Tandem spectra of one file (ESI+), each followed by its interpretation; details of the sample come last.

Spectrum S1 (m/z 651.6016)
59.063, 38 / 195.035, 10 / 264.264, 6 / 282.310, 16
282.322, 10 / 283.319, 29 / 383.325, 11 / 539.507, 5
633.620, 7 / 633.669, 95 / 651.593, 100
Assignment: Unassigned. It comes off at 9.5 min.

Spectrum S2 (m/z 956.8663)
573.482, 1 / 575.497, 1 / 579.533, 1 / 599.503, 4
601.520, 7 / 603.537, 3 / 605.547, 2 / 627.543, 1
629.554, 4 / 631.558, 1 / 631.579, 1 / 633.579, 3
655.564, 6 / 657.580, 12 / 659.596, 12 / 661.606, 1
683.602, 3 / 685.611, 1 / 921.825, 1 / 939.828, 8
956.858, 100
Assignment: Ion formula C61H114NO6+; adduct and structure open. (p = 1.00). It comes off at 11.0 min.
Peak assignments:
956.858 C61H114NO6+ (precursor)
921.825 C61H109O5+ loss of H2O + NH3
685.611 C45H81O4+
683.602 C45H79O4+
659.596 C43H79O4+
657.580 C43H77O4+
655.564 C43H75O4+
633.579 C41H77O4+
629.554 C41H73O4+
605.547 C39H73O4+
603.537 C39H71O4+
601.520 C39H69O4+
599.503 C39H67O4+
579.533 C37H71O4+

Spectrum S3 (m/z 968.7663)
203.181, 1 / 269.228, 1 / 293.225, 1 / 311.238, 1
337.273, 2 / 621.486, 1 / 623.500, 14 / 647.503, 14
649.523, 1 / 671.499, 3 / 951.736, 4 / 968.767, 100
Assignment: Ion formula C63H102NO6+; adduct and structure open. (p = 1.00). It comes off at 9.9 min.
Peak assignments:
968.767 C63H102NO6+ (precursor)
671.499 C45H67O4+
647.503 C43H67O4+
623.500 C41H67O4+
621.486 C41H65O4+
337.273 C21H37O3+
311.238 C22H31O+
293.225 C22H29+
269.228 C20H29+

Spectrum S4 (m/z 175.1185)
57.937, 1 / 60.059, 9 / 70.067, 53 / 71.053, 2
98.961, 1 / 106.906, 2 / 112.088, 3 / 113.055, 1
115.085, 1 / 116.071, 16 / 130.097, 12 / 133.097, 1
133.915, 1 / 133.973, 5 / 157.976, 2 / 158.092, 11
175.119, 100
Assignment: Neutral formula C6H14N4O2 ([M+H]+); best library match Arginine, SMILES C(CCC(N)C(=O)O)NC(=N)N. It comes off at 18.0 min.
Peak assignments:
175.119 C6H15N4O2+ (precursor)
158.092 C6H12N3O2+ loss of NH3
130.097 C5H12N3O+ loss of CH3NO
116.071 C5H10NO2+ (piece *CCCC(N)C(=O)O)

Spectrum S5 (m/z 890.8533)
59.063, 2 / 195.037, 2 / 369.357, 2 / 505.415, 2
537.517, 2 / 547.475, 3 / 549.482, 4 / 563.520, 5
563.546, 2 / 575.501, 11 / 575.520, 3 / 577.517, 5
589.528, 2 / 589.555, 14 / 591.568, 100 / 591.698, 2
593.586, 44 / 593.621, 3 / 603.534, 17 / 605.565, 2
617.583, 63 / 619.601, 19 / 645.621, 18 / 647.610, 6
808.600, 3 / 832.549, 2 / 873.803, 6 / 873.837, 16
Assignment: Tentative composition C57H112NO5+. It comes off at 11.3 min.
Peak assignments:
645.621 C43H81O3+
619.601 C41H79O3+
617.583 C41H77O3+
593.586 C39H77O3+
591.568 C39H75O3+
589.555 C39H73O3+
577.517 C37H69O4+

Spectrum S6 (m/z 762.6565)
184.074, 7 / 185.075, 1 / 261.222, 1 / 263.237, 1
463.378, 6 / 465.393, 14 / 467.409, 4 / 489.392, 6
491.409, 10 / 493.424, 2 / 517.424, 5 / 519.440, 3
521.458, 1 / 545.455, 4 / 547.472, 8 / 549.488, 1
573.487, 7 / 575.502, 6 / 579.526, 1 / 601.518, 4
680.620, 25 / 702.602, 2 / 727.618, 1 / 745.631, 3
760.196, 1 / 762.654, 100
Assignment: Ion formula C47H88NO6+; adduct and structure open. (p = 1.00). It comes off at 9.4 min.
Peak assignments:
762.654 C47H88NO6+ (precursor)
745.631 C47H85O6+ loss of NH3
702.602 C44H80NO5+ loss of C3H8O
680.620 C42H82NO5+ loss of C5H6O
601.518 C39H69O4+
575.502 C37H67O4+
573.487 C37H65O4+
547.472 C35H63O4+
545.455 C35H61O4+
519.440 C33H59O4+
517.424 C33H57O4+
493.424 C31H57O4+
491.409 C31H55O4+
489.392 C31H53O4+
467.409 C29H55O4+
465.393 C29H53O4+
463.378 C29H51O4+
184.074 C9H12O4+•

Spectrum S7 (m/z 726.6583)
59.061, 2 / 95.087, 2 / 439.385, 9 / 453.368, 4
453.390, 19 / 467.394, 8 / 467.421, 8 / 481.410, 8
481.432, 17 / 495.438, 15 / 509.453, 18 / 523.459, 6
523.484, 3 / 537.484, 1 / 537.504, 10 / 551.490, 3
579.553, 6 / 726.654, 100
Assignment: Level 4: C44H88NO6+. It comes off at 9.7 min.
Peak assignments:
726.654 C44H88NO6+ (precursor)
579.553 C41H71O+
537.484 C34H65O4+
509.453 C32H61O4+
495.438 C31H59O4+
95.087 C7H11+

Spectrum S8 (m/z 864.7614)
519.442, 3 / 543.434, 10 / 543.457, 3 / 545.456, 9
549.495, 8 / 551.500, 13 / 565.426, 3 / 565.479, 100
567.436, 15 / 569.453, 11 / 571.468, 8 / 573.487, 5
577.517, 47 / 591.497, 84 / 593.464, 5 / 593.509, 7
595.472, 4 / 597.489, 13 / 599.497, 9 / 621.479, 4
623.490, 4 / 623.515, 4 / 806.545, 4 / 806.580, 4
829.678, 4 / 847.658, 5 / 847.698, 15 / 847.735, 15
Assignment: Tentative composition C53H102NO7+. It comes off at 9.5 min.
Peak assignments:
847.735 C53H99O7+ loss of NH3
623.490 C37H67O7+
591.497 C37H67O5+
577.517 C37H69O4+
565.479 C35H65O5+
551.500 C35H67O4+

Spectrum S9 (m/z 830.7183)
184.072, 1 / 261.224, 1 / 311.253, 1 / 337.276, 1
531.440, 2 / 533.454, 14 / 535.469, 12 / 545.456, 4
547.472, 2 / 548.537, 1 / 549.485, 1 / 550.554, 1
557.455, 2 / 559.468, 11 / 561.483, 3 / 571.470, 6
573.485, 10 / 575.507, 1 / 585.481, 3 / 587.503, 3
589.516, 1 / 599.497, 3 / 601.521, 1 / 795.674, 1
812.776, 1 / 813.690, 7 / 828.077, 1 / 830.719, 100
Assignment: Ion formula C52H96NO6+; adduct and structure open. Likely class: Glycerolipids. (p = 0.99). It comes off at 9.9 min.
Peak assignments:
830.719 C52H96NO6+ (precursor)
601.521 C39H69O4+
589.516 C38H69O4+
587.503 C38H67O4+
575.507 C37H67O4+
573.485 C37H65O4+
571.470 C37H63O4+
557.455 C36H61O4+
550.554 C36H72NO2+
549.485 C35H65O4+
548.537 C36H70NO2+
547.472 C35H63O4+
545.456 C35H61O4+
535.469 C34H63O4+
533.454 C34H61O4+
531.440 C34H59O4+
337.276 C21H37O3+

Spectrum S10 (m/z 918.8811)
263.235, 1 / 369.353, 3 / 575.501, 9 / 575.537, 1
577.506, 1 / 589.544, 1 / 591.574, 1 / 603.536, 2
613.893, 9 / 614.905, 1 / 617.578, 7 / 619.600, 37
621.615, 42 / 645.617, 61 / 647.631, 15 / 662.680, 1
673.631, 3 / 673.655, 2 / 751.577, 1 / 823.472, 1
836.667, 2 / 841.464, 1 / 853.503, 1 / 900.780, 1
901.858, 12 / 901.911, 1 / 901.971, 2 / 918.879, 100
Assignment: Tentative composition C59H116NO5+. It comes off at 11.6 min.
Peak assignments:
918.879 C59H116NO5+ (precursor)
901.858 C59H113O5+ loss of NH3
647.631 C43H83O3+
645.617 C43H81O3+
621.615 C41H81O3+
619.600 C41H79O3+
617.578 C40H75NO3+•
369.353 C27H45+

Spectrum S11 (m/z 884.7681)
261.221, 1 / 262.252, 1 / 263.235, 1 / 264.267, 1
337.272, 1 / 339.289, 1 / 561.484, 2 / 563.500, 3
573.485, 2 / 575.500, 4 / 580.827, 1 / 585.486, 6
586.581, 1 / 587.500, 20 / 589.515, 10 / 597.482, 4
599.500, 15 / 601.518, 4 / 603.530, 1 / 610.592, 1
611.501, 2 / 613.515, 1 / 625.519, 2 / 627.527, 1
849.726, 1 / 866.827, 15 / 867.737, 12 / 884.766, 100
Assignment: [M+NH4]+ of TG 53:5, C56H98O6 (rule-based lipid annotation). Only the total of carbons and double bonds is known. It comes off at 10.2 min.
Peak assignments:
884.766 C56H102NO6+ (precursor)
867.737 C56H99O6+ loss of NH3
625.519 C41H69O4+
613.515 C40H69O4+
611.501 C40H67O4+
610.592 C42H76NO+
601.518 C39H69O4+
599.500 C39H67O4+
589.515 C38H69O4+
587.500 C38H67O4+
585.486 C38H65O4+
575.500 C37H67O4+
573.485 C37H65O4+
563.500 C36H67O4+
561.484 C36H65O4+
337.272 C21H37O3+
264.267 C18H34N+
263.235 C18H31O+

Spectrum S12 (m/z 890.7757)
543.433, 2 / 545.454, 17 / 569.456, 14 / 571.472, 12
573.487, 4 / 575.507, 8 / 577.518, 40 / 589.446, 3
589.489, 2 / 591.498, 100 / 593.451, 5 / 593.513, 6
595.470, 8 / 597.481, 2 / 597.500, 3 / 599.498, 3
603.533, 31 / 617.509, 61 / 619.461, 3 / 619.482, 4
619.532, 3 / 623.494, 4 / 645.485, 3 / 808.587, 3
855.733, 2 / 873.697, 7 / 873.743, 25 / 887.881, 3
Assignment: C55H104NO7+; most likely C55H100O7 as [M+NH4]+. No structure assigned. (p = 0.99). It comes off at 9.6 min.
Peak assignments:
603.533 C39H71O4+
593.513 C37H69O5+
591.498 C37H67O5+
577.518 C37H69O4+
575.507 C37H67O4+
545.454 C35H61O4+

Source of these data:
Species: Homo sapiens
Clinical group: stopped therapy within 6 months due to arthralgia
Time: baseline
Material: serum
Treatment: before aromatase inhibitor therapy
Method: positive mode
Study: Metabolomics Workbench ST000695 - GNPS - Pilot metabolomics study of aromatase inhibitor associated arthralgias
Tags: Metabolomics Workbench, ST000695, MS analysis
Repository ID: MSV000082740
